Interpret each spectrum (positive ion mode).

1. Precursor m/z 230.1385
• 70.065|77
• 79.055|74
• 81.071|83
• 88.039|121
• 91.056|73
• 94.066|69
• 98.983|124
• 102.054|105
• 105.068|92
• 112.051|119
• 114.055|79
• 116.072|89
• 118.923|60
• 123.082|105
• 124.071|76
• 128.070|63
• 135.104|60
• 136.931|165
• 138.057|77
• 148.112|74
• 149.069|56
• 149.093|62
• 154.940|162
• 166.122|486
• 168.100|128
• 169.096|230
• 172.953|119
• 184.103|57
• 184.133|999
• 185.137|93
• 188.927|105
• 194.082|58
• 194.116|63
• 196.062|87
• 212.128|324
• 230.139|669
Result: The ion is C11H20NO4+. Likely class: Carboxylic acids and derivatives. RT = 0.3 min.
Peak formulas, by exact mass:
- 230.139 = precursor
- 212.128 = C11H18NO3+ loss of H2O
- 184.133 = C10H18NO2+ loss of CH2O2
- 166.122 = C10H16NO+ loss of CH2O2 + H2O
- 148.112 = C10H14N+ loss of CH6O4
- 128.070 = C6H10NO2+
- 116.072 = C5H10NO2+
- 114.055 = C5H8NO2+
- 102.054 = C4H8NO2+
- 88.039 = C3H6NO2+
- 79.055 = C6H7+
- 70.065 = C4H8N+

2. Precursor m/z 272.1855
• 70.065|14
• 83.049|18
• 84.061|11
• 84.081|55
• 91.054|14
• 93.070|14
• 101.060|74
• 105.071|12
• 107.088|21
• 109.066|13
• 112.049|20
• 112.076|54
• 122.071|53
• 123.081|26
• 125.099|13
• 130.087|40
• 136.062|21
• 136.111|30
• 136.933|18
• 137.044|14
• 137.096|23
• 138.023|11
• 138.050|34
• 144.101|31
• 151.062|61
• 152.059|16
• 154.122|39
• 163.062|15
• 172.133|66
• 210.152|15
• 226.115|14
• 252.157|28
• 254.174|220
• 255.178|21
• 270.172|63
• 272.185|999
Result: The ion is C14H26NO4+. RT = 0.4 min.
Peak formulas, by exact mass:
- 272.185 = precursor
- 254.174 = C14H24NO3+ loss of H2O
- 172.133 = C9H18NO2+
- 154.122 = C9H16NO+
- 144.101 = C7H14NO2+
- 137.096 = C9H13O+
- 123.081 = C8H11O+
- 112.076 = C6H10NO+
- 109.066 = C7H9O+
- 105.071 = C8H9+
- 101.060 = C5H9O2+
- 93.070 = C7H9+
- 91.054 = C7H7+
- 84.081 = C5H10N+
- 83.049 = C5H7O+
- 70.065 = C4H8N+

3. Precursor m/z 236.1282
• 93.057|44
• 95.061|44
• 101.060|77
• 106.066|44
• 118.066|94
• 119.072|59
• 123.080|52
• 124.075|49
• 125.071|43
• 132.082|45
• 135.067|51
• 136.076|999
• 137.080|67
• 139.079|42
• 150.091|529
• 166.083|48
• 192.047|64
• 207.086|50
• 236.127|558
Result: The ion is C13H18NO3+. RT = 0.5 min.
Chance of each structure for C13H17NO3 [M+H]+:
- N-(4-acetylphenyl)-5-hydroxypentanamide, CC(=O)c1ccc(NC(=O)CCCCO)cc1 0.17
- something else 0.83
Peak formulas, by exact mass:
- 236.127 = precursor
- 150.091 = C9H12NO+ loss of C4H6O2
- 136.076 = C8H10NO+
- 132.082 = C9H10N+
- 124.075 = C7H10NO+
- 123.080 = C8H11O+
- 118.066 = C8H8N+
- 106.066 = C7H8N+
- 101.060 = C5H9O2+

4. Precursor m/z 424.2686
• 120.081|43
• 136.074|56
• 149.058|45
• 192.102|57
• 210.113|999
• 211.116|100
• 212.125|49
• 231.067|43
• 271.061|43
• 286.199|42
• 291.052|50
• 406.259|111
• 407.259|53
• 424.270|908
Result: The ion is C23H38NO6+. RT = 2.9 min.
Peak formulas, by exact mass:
- 424.270 = precursor
- 406.259 = C23H36NO5+ loss of H2O
- 210.113 = C11H16NO3+
- 192.102 = C11H14NO2+
- 120.081 = C8H10N+

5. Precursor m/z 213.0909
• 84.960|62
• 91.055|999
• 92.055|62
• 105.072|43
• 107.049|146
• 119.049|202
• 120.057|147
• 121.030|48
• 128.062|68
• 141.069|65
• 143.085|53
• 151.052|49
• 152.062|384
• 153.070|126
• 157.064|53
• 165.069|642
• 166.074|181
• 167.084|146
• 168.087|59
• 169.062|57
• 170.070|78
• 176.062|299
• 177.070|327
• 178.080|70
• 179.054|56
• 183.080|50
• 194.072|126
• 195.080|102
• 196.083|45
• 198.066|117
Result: Likely formula C14H12O2 ([M+H]+, ion C14H13O2+). RT = 3.9 min.
Chance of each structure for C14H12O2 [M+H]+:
- 3-[(E)-2-(4-hydroxyphenyl)ethenyl]phenol, Oc1ccc(C=Cc2cccc(O)c2)cc1 0.08
- stilbene-4,4'-diol, Oc1ccc(C=Cc2ccc(O)cc2)cc1 0.07
- something else 0.85
Peak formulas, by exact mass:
- 195.080 = C14H11O+ loss of H2O
- 194.072 = C14H10O+•
- 183.080 = C13H11O+ loss of CH2O
- 177.070 = C14H9+ loss of 2 H2O
- 176.062 = C14H8+•
- 165.069 = C13H9+ loss of CH4O2
- 153.070 = C12H9+ loss of C2H4O2
- 152.062 = C12H8+•
- 143.085 = C11H11+ loss of C3H2O2
- 141.069 = C11H9+ loss of C3H4O2
- 120.057 = C8H8O+•
- 119.049 = C8H7O+ loss of C6H6O
- 107.049 = C7H7O+
- 91.055 = C7H7+

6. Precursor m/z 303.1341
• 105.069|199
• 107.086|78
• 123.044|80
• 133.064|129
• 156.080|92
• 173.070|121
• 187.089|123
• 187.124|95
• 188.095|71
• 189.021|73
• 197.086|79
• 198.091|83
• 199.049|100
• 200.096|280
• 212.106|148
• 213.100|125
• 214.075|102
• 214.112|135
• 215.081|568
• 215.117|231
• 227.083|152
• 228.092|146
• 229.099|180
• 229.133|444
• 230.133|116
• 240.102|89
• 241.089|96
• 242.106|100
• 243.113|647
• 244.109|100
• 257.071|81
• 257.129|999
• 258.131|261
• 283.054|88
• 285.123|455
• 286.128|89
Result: Likely formula C16H18N2O4 ([M+H]+, ion C16H19N2O4+). RT = 3.9 min.
Chance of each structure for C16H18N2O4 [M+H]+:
- C=CC1=C(C)C(=O)NC1=CC1=C(C)C(CCC(=O)O)C(=O)N1 0.14
- C=CC1=C(C)C(=CC2=C(C)C(CCC(=O)O)C(=O)N2)NC1=O 0.13
- something else 0.73
Peak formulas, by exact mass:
- 285.123 = C16H17N2O3+ loss of H2O
- 257.129 = C15H17N2O2+ loss of CH2O2
- 244.109 = C15H16O3+•
- 243.113 = C14H15N2O2+ loss of C2H4O2
- 242.106 = C14H14N2O2+•
- 240.102 = C15H14NO2+ loss of CH5NO2
- 229.133 = C14H17N2O+ loss of C2H2O3
- 215.117 = C13H15N2O+ loss of C3H4O3
- 215.081 = C12H11N2O2+ loss of C4H8O2
- 213.100 = C10H15NO4+•
- 198.091 = C13H12NO+
- 133.064 = C9H9O+
- 107.086 = C8H11+

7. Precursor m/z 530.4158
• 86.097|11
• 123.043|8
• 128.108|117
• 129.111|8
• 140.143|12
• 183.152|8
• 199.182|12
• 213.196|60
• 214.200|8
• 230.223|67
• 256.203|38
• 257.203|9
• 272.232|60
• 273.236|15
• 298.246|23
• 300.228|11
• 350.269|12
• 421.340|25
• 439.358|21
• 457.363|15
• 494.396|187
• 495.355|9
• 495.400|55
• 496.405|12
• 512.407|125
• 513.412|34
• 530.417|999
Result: Likely formula C28H55N3O6 ([M+H]+, ion C28H56N3O6+). RT = 4.1 min.
Peak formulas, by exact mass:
- 530.417 = precursor
- 512.407 = C28H54N3O5+ loss of H2O
- 494.396 = C28H52N3O4+ loss of 2 H2O
- 457.363 = C25H49N2O5+ loss of C3H7NO
- 439.358 = C28H45N3O+•
- 300.228 = C15H30N3O3+
- 272.232 = C14H30N3O2+
- 230.223 = C12H28N3O+
- 213.196 = C12H25N2O+
- 140.143 = C9H18N+
- 128.108 = C7H14NO+
- 86.097 = C5H12N+

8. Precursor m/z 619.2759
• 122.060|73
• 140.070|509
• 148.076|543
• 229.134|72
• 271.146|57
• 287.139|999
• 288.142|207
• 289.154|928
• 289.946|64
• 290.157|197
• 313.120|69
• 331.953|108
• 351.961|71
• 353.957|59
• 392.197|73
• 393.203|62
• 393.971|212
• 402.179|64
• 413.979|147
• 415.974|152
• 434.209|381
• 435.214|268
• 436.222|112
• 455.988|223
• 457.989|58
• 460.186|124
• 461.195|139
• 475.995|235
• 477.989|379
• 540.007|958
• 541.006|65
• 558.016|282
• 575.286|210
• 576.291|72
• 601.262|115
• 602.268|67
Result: Likely formula C33H38N4O8 ([M+H]+, ion C33H39N4O8+). Likely class: Tetrapyrroles and derivatives. RT = 4.3 min.
Chance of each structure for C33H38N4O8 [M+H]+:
- C=CC1=C(C)C(Cc2[nH]c(C3c4[nH]c(CC5NC(=O)C(C)=C5CCO)c(C)c4C(=O)C3C(=O)O)c(CCC(=O)O)c2C)NC1=O (in silico) 0.20
- something else 0.80
Peak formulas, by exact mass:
- 575.286 = C32H39N4O6+ loss of CO2
- 461.195 = C28H29O6+
- 460.186 = C26H26N3O5+
- 436.222 = C25H30N3O4+
- 435.214 = C22H31N2O7+
- 393.203 = C20H29N2O6+
- 392.197 = C23H26N3O3+
- 289.154 = C16H21N2O3+
- 287.139 = C16H19N2O3+
- 229.134 = C14H17N2O+
- 148.076 = C9H10NO+
- 140.070 = C7H10NO2+
- 122.060 = C7H8NO+

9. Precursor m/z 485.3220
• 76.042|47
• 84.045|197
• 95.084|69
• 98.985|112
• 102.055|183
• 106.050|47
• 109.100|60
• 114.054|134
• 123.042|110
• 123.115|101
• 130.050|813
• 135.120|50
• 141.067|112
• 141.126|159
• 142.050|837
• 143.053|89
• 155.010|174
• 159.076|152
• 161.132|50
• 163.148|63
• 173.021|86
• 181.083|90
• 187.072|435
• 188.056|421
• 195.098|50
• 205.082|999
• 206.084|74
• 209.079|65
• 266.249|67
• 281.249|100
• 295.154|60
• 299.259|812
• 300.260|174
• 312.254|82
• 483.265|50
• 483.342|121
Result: Likely formula C25H44N2O7 ([M+H]+, ion C25H45N2O7+). Likely class: Carboxylic acids and derivatives. RT = 6.0 min.
Peak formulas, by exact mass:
- 312.254 = C18H34NO3+
- 299.259 = C18H35O3+
- 295.154 = C16H23O5+
- 266.249 = C17H32NO+
- 205.082 = C7H13N2O5+
- 195.098 = C6H15N2O5+
- 188.056 = C7H10NO5+
- 187.072 = C7H11N2O4+
- 163.148 = C12H19+
- 161.132 = C12H17+
- 159.076 = C6H11N2O3+
- 155.010 = C5H3N2O4+
- 142.050 = C6H8NO3+
- 141.067 = C6H9N2O2+
- 130.050 = C5H8NO3+
- 114.054 = C5H8NO2+
- 106.050 = C3H8NO3+
- 102.055 = C4H8NO2+
- 84.045 = C4H6NO+

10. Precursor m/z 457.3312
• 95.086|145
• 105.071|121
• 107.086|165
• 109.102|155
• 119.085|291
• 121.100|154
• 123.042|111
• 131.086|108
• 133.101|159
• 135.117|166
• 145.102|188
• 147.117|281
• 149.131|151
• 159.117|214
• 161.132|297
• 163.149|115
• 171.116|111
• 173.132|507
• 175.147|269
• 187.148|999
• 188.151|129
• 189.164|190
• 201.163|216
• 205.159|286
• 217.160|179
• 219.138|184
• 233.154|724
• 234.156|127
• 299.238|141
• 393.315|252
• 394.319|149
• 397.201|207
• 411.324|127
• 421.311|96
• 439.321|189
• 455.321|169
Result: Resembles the [M+H]+ spectrum of Maslinic acid (CC1(C)CCC2(C(=O)O)CCC3(C)C(=CCC4C5(C)CC(O)C(O)C(C)(C)C5CCC43C)C2C1, m/z 473.3625); the precursor differs by -CH4. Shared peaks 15, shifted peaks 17. Ion C29H45O4+, neutral C29H44O4. The scaffold is a hypothesis. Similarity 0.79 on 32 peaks. RT = 6.3 min.
Peak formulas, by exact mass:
- 421.311 = C29H41O2+ loss of 2 H2O
- 411.324 = C28H43O2+ loss of CH2O2
- 393.315 = C28H41O+ loss of CH2O2 + H2O
- 233.154 = C15H21O2+
- 205.159 = C14H21O+
- 201.163 = C15H21+
- 189.164 = C14H21+
- 187.148 = C14H19+
- 175.147 = C13H19+
- 173.132 = C13H17+
- 171.116 = C13H15+
- 161.132 = C12H17+
- 159.117 = C12H15+
- 147.117 = C11H15+
- 145.102 = C11H13+
- 135.117 = C10H15+
- 133.101 = C10H13+
- 131.086 = C10H11+
- 121.100 = C9H13+
- 119.085 = C9H11+
- 109.102 = C8H13+
- 107.086 = C8H11+
- 95.086 = C7H11+

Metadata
Source: Ceratotherium simum simum
MS platform: maXis
Study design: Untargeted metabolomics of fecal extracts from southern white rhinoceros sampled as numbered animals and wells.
Run details: material: feces; method: C18 RP-UHPLC, positive mode, Bruker maXis Impact; extract: methanol
Study: SD Zoo - TheWilds - Maxis
